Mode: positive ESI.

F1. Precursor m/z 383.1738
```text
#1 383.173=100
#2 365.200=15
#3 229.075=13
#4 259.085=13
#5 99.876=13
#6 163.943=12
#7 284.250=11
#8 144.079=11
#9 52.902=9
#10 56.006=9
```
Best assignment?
Not annotated. tR 3.7 min.

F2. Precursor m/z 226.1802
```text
#1 226.180=100 C13H24NO2+ (precursor)
#2 180.174=63 C12H22N+ (loss of CH2O2)
#3 90.977=42
#4 163.148=37 C12H19+ (loss of CH5NO2)
#5 97.102=30 C7H13+
#6 83.086=26 C6H11+
#7 107.086=25 C8H11+
#8 81.070=24 C6H9+
#9 95.086=19 C7H11+
#10 198.186=18 C12H24NO+ (loss of CO)
#11 121.101=15 C9H13+
#12 69.070=15 C5H9+
#13 173.133=14 C13H17+ (loss of 2 H2O + NH3)
#14 55.055=14 C4H7+
#15 57.070=14 C4H9+
#16 67.055=12 C5H7+
#17 97.065=11 C6H9O+
#18 138.128=11 C9H16N+ (loss of C4H8O2)
#19 93.070=11 C7H9+
#20 208.170=9 C13H22NO+ (loss of H2O)
#21 124.112=9 C8H14N+
#22 181.159=9 C12H21O+ (loss of CH3NO)
#23 82.073=8
#24 79.054=8 C6H7+
#25 215.272=7
#26 93.905=6
#27 147.119=6
#28 114.091=6 C6H12NO+
#29 181.878=6
#30 77.922=5
#31 73.923=5
```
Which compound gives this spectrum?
Composition C13H24NO2+; not identified further. (p = 1.00). tR 4.3 min.

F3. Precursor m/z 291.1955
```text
#1 291.195=100 C18H27O3+ (precursor)
#2 273.185=45 C18H25O2+ (loss of H2O)
#3 93.070=23 C7H9+
#4 81.070=21 C6H9+
#5 135.080=21 C9H11O+
#6 131.085=21 C10H11+
#7 119.086=21 C9H11+
#8 149.096=20 C10H13O+
#9 105.070=16 C8H9+
#10 107.086=15 C8H11+
#11 121.101=14 C9H13+
#12 109.065=13 C7H9O+
#13 79.054=13 C6H7+
#14 67.055=13
#15 161.096=13 C11H13O+
#16 57.034=12
#17 123.080=12 C8H11O+
#18 95.049=12 C6H7O+
#19 159.116=12 C12H15+
#20 95.086=12 C7H11+
#21 263.202=11
#22 163.112=10 C11H15O+
#23 157.101=10 C12H13+
#24 91.054=10 C7H7+
#25 145.101=10 C11H13+
#26 55.055=10
#27 109.101=10 C8H13+
#28 175.112=10 C12H15O+
#29 147.117=10 C11H15+
#30 69.070=10
#31 121.065=10 C8H9O+
#32 133.101=10 C10H13+
#33 107.049=10 C7H7O+
#34 83.086=9
#35 217.159=9
#36 147.080=9 C10H11O+
```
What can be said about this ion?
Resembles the [M+H]+ spectrum of 8-[3-oxo-2-[(E)-pent-2-enyl]cyclopenten-1-yl]octanoic acid (CCC=CCC1=C(CCCCCCCC(=O)O)CCC1=O, m/z 293.2111); the precursor differs by -H2. That gives C18H26O3 ([M+H]+). Likely change: two fewer hydrogens (one more ring or double bond). Treat the relationship as a lead only. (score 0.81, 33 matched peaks). tR 4.1 min.

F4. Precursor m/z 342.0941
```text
#1 197.020=100 C8H9N2S2+
#2 296.089=71 C13H18N3OS2+ (loss of CH2O2)
#3 342.094=61 C14H20N3O3S2+ (precursor)
#4 158.064=18 C7H12NOS+
#5 243.026=9 C9H11N2O2S2+ (loss of C5H9NO)
#6 72.081=9 C4H10N+
#7 297.091=6
#8 141.978=5 C5H4NS2+
#9 198.023=5
```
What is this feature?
Ion C14H20N3O3S2+, likely [M+H]+ of C14H19N3O3S2; structure open. Likely class: Carboxylic acids and derivatives. (p = 0.97). tR 4.3 min.
Structure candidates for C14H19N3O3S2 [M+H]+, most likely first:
CCc1nc(C2=NC(C(=O)NC(C(=O)O)C(C)C)CS2)cs1 (in silico), p=11%
not listed, p=89%

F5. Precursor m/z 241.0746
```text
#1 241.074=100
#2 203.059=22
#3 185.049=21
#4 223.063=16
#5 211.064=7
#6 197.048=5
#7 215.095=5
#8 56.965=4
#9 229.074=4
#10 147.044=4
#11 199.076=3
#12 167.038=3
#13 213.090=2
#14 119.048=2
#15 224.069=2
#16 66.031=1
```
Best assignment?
No annotation. tR 3.7 min.

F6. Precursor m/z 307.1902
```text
#1 135.080=100 C9H11O+
#2 289.180=28 C18H25O3+ (loss of H2O)
#3 307.188=20 C18H27O4+ (precursor)
#4 107.086=12 C8H11+
#5 121.101=11 C9H13+
#6 121.065=11 C8H9O+
#7 271.170=10 C18H23O2+ (loss of 2 H2O)
#8 137.096=10 C9H13O+
#9 95.085=8 C7H11+
#10 243.174=8 C17H23O+ (loss of CH2O2 + H2O)
#11 261.186=7 C17H25O2+ (loss of CH2O2)
#12 91.054=7 C7H7+
#13 93.070=7 C7H9+
#14 119.085=7 C9H11+
#15 253.158=7
#16 81.070=7 C6H9+
#17 105.070=7 C8H9+
#18 69.070=6 C5H9+
#19 173.096=6 C12H13O+
#20 111.081=6 C7H11O+
#21 109.101=6 C8H13+
#22 187.113=6 C13H15O+
#23 85.065=6 C5H9O+
#24 109.065=6 C7H9O+
#25 147.118=6 C11H15+
#26 163.075=6 C10H11O2+
#27 67.055=6 C5H7+
#28 159.080=5 C11H11O+
#29 139.112=5 C9H15O+
#30 135.117=5 C10H15+
#31 213.127=5 C15H17O+ (loss of C3H10O3)
#32 159.117=5 C12H15+
#33 55.055=5 C4H7+
#34 225.164=5 C17H21+ (loss of CH6O4)
#35 161.095=5 C11H13O+
#36 182.117=4
```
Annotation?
Composition C18H27O4+; not identified further. (p = 0.99). tR 4.2 min.

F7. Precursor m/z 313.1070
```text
#1 253.086=100 C16H13O3+ (loss of C2H4O2)
#2 295.096=31 C18H15O4+ (loss of H2O)
#3 254.089=10
#4 267.102=8 C17H15O3+ (loss of CH2O2)
```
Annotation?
Composition C18H17O5+; not identified further. (p = 1.00). tR 4.4 min.

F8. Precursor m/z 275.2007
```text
#1 275.201=100 C18H27O2+ (precursor)
#2 133.101=26 C10H13+
#3 147.117=23 C11H15+
#4 105.070=22 C8H9+
#5 119.085=22 C9H11+
#6 91.054=12 C7H7+
#7 257.190=10 C18H25O+ (loss of H2O)
#8 145.101=10 C11H13+
#9 107.086=9 C8H11+
#10 81.070=9 C6H9+
#11 95.086=8 C7H11+
#12 93.070=8 C7H9+
#13 159.116=8 C12H15+
#14 131.086=8 C10H11+
#15 161.132=7 C12H17+
#16 67.054=6 C5H7+
#17 239.180=6 C18H23+ (loss of 2 H2O)
#18 79.054=5 C6H7+
#19 121.101=5 C9H13+
#20 55.055=4 C4H7+
#21 109.101=4 C8H13+
#22 83.086=4 C6H11+
#23 173.132=4 C13H17+
#24 149.096=4 C10H13O+
#25 111.080=3 C7H11O+
#26 69.070=3 C5H9+
#27 117.069=3 C9H9+
#28 157.101=3 C12H13+
#29 163.112=3 C11H15O+
#30 183.117=3
#31 134.104=3
#32 171.117=2 C13H15+
#33 169.101=2
#34 161.096=2 C11H13O+
#35 165.126=2 C11H17O+
#36 135.117=2 C10H15+
```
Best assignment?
Composition C18H27O2+; not identified further. Likely class: Fatty Acyls. (p = 1.00). tR 3.9 min.

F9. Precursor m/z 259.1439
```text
#1 259.145=100 C15H19N2O2+ (precursor)
#2 231.149=96 C14H19N2O+ (loss of CO)
#3 122.060=18 C7H8NO+
#4 189.102=11 C11H13N2O+ (loss of C4H6O)
#5 232.132=9
#6 164.071=9 C9H10NO2+ (loss of C6H9N)
#7 232.153=8
#8 214.123=6 C14H16NO+ (loss of CH3NO)
#9 203.117=5
#10 245.916=4
#11 203.154=4 C13H19N2+ (loss of C2O2)
```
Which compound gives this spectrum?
Composition C15H19N2O2+; not identified further. (p = 1.00). tR 3.9 min.

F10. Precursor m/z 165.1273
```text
#1 165.127=100 C11H17O+ (precursor)
#2 147.117=72 C11H15+ (loss of H2O)
#3 121.101=35 C9H13+ (loss of C2H4O)
#4 105.070=32 C8H9+ (loss of C3H8O)
#5 119.086=29 C9H11+ (loss of C2H6O)
#6 81.070=29 C6H9+ (loss of C5H8O)
#7 107.085=19 C8H11+ (loss of C3H6O)
#8 93.070=18 C7H9+ (loss of C4H8O)
#9 91.054=16 C7H7+ (loss of C4H10O)
#10 67.055=14 C5H7+ (loss of C6H10O)
#11 141.978=13
#12 123.080=12 C8H11O+ (loss of C3H6)
#13 79.054=11 C6H7+ (loss of C5H10O)
#14 97.065=10 C6H9O+ (loss of C5H8)
#15 109.065=10 C7H9O+ (loss of C4H8)
#16 95.085=9 C7H11+ (loss of C4H6O)
#17 95.049=7 C6H7O+ (loss of C5H10)
#18 123.117=6 C9H15+ (loss of C2H2O)
#19 142.025=5
#20 83.049=5 C5H7O+ (loss of C6H10)
#21 56.965=4
#22 113.964=4
#23 85.065=4 C5H9O+ (loss of C6H8)
#24 120.081=4
#25 69.070=4 C5H9+ (loss of C6H8O)
#26 116.966=3
```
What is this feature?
Composition C11H17O+; not identified further. Likely class: Organooxygen compounds. (p = 1.00). tR 4.0 min.

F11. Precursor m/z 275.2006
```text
#1 275.201=100 C18H27O2+ (precursor)
#2 147.117=32 C11H15+
#3 133.101=30 C10H13+
#4 105.070=24 C8H9+
#5 91.054=18 C7H7+
#6 119.085=16 C9H11+
#7 93.070=14 C7H9+
#8 137.096=13 C9H13O+
#9 67.055=13 C5H7+
#10 95.086=13 C7H11+
#11 55.055=12 C4H7+
#12 81.070=12 C6H9+
#13 145.101=11 C11H13+
#14 121.101=11 C9H13+
#15 159.117=11 C12H15+
#16 107.085=10 C8H11+
#17 131.086=9 C10H11+
#18 257.190=9 C18H25O+ (loss of H2O)
#19 161.132=9 C12H17+
#20 149.096=9 C10H13O+
#21 69.070=9 C5H9+
#22 109.101=9 C8H13+
#23 79.054=8 C6H7+
#24 173.132=8 C13H17+
#25 123.081=7 C8H11O+
#26 135.117=5 C10H15+
#27 83.086=5 C6H11+
#28 123.924=5
#29 151.112=5 C10H15O+
#30 185.133=4 C14H17+ (loss of C4H10O2)
#31 116.858=4
```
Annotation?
Composition C18H27O2+; not identified further. (p = 1.00). tR 4.4 min.

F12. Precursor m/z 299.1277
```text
#1 133.065=100 C9H9O+
#2 107.049=63 C7H7O+
#3 239.070=40
#4 263.107=20 C18H15O2+ (loss of 2 H2O)
#5 253.087=16
#6 149.059=11 C9H9O2+
#7 281.116=11 C18H17O3+ (loss of H2O)
#8 145.065=10 C10H9O+
#9 111.069=6
#10 70.059=6
```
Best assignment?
Formula C18H18O4, ion [M+H]+. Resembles Enterolactone (O=C1OCC(Cc2cccc(O)c2)C1Cc1cccc(O)c1) but not peak for peak; possibly an isomer. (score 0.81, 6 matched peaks). tR 4.2 min.

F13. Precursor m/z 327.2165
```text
#1 291.195=100 C18H27O3+ (loss of 2 H2O)
#2 123.080=31 C8H11O+
#3 273.185=24 C18H25O2+ (loss of 3 H2O)
#4 81.070=19 C6H9+
#5 109.065=18 C7H9O+
#6 149.096=16 C10H13O+
#7 93.070=15 C7H9+
#8 113.060=13 C6H9O2+
#9 121.101=12 C9H13+
#10 327.213=12 C18H31O5+ (precursor)
#11 57.034=12
#12 67.055=11 C5H7+
#13 219.137=11
#14 95.085=11 C7H11+
#15 107.049=11 C7H7O+
#16 292.198=10
#17 95.049=9 C6H7O+
#18 163.111=9 C11H15O+
#19 79.054=8 C6H7+
#20 119.085=7 C9H11+
#21 137.097=7 C9H13O+
#22 117.070=7 C9H9+
#23 85.065=7 C5H9O+
#24 97.101=7 C7H13+
#25 145.101=7 C11H13+
#26 237.148=7
#27 99.081=7 C6H11O+
#28 91.054=6 C7H7+
#29 81.034=6
#30 135.081=6 C9H11O+
#31 131.086=6 C10H11+
#32 121.065=5 C8H9O+
#33 83.049=5 C5H7O+
#34 175.111=5 C12H15O+
#35 125.096=5 C8H13O+
#36 165.091=5 C10H13O2+
```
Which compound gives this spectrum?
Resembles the [M+H-H2O]+ spectrum of FA 18:2;O3 (m/z 311.2217); the precursor differs by +O. Ion formula C18H31O5+. The scaffold is a hypothesis. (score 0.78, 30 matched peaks). tR 3.8 min.

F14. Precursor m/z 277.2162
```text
#1 277.216=100 C18H29O2+ (precursor)
#2 121.101=47 C9H13+
#3 135.117=46 C10H15+
#4 93.070=41 C7H9+
#5 107.085=30 C8H11+
#6 95.085=28 C7H11+
#7 81.070=27 C6H9+
#8 149.132=22 C11H17+
#9 67.055=18 C5H7+
#10 79.054=17 C6H7+
#11 109.101=13 C8H13+
#12 147.117=12 C11H15+
#13 133.101=12 C10H13+
#14 105.070=11 C8H9+
#15 259.205=9 C18H27O+ (loss of H2O)
#16 119.085=8 C9H11+
#17 161.133=7 C12H17+
#18 145.101=7 C11H13+
#19 55.055=7 C4H7+
#20 69.070=7 C5H9+
#21 83.085=7 C6H11+
#22 163.148=7 C12H19+
#23 221.154=6 C14H21O2+ (loss of C4H8)
#24 135.127=6
#25 97.101=5 C7H13+
#26 111.080=5 C7H11O+
#27 159.117=5 C12H15+
#28 195.138=5 C12H19O2+ (loss of C6H10)
#29 241.196=5 C18H25+ (loss of 2 H2O)
#30 131.086=5 C10H11+
#31 207.138=5 C13H19O2+ (loss of C5H10)
#32 235.169=4 C15H23O2+ (loss of C3H6)
#33 91.054=4 C7H7+
#34 185.134=4
#35 123.080=4 C8H11O+
#36 163.111=4 C11H15O+
```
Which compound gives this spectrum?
Composition C18H29O2+; not identified further. (p = 1.00). tR 3.8 min.

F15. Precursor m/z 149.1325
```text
#1 149.133=100 C11H17+ (precursor)
#2 93.070=66 C7H9+ (loss of C4H8)
#3 107.085=52 C8H11+ (loss of C3H6)
#4 121.101=32 C9H13+ (loss of C2H4)
#5 81.070=26 C6H9+ (loss of C5H8)
#6 79.054=16 C6H7+ (loss of C5H10)
#7 69.070=10 C5H9+ (loss of C6H8)
#8 91.054=9 C7H7+ (loss of C4H10)
#9 122.019=7
#10 67.054=6 C5H7+ (loss of C6H10)
#11 121.064=5
#12 121.029=4
#13 55.055=4 C4H7+ (loss of C7H10)
#14 99.003=4
#15 131.049=3
#16 67.935=3
#17 98.889=3
```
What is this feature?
Composition C11H17+; not identified further. (p = 1.00). tR 4.4 min.

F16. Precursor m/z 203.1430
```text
#1 203.143=100 C14H19O+ (precursor)
#2 175.148=22 C13H19+ (loss of CO)
#3 185.133=21 C14H17+ (loss of H2O)
#4 119.085=14 C9H11+ (loss of C5H8O)
#5 133.101=14 C10H13+ (loss of C4H6O)
#6 93.070=12 C7H9+
#7 81.070=11 C6H9+
#8 105.070=11 C8H9+ (loss of C6H10O)
#9 67.054=7 C5H7+
#10 143.086=7 C11H11+ (loss of C3H8O)
#11 91.054=7 C7H7+
#12 147.835=6
#13 147.117=5 C11H15+ (loss of C3H4O)
#14 63.064=5
#15 58.045=4
```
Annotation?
Composition C14H19O+; not identified further. (p = 1.00). tR 3.9 min.

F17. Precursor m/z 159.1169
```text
#1 159.117=100 C12H15+ (precursor)
#2 131.086=35 C10H11+ (loss of C2H4)
#3 117.070=26 C9H9+ (loss of C3H6)
#4 105.070=10 C8H9+ (loss of C4H6)
#5 91.054=9 C7H7+ (loss of C5H8)
#6 128.951=6
#7 55.935=5
#8 90.977=4
#9 81.070=4 C6H9+ (loss of C6H6)
#10 132.089=4
#11 79.054=3 C6H7+ (loss of C6H8)
#12 144.094=2
#13 67.054=2 C5H7+ (loss of C7H8)
#14 63.052=1
```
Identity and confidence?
Composition C12H15+; not identified further. (p = 1.00). tR 4.5 min.

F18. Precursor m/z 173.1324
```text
#1 173.133=100 C13H17+ (precursor)
#2 131.086=53 C10H11+ (loss of C3H6)
#3 150.014=47
#4 122.019=30
#5 145.101=13 C11H13+ (loss of C2H4)
#6 117.070=10 C9H9+ (loss of C4H8)
#7 132.004=10
#8 105.070=7 C8H9+ (loss of C5H8)
#9 109.101=5 C8H13+ (loss of C5H4)
#10 67.055=5 C5H7+
#11 91.054=5 C7H7+ (loss of C6H10)
#12 151.975=4
```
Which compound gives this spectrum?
Composition C13H17+; not identified further. (p = 0.95). tR 4.0 min.
Structure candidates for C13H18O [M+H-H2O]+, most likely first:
1,4,4-trimethyl-2,3-dihydronaphthalen-1-ol, CC1(C)CCC(C)(O)c2ccccc21, p=6%
2-(5,6,7,8-tetrahydronaphthalen-2-yl)propan-2-ol, CC(C)(O)c1ccc2c(c1)CCCC2, p=4%
2-(5,6,7,8-tetrahydronaphthalen-1-yl)propan-2-ol, CC(C)(O)c1cccc2c1CCCC2, p=3%
not listed, p=87%

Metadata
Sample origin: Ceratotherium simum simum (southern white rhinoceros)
MS platform: Q Exactive
Preparation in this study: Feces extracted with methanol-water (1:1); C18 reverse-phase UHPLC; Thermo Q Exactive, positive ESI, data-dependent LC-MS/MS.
Sample: setting: zoo; sex: female; latitude and longitude as deposited: 32.88 N, 117.23 W; extract: methanol-water (1:1); health: healthy; method: C18 reverse phase, positive ESI, Q Exactive; material: feces
Title: SD Zoo - Rhino fecal samples 2019
Keywords: Rhino, fecal
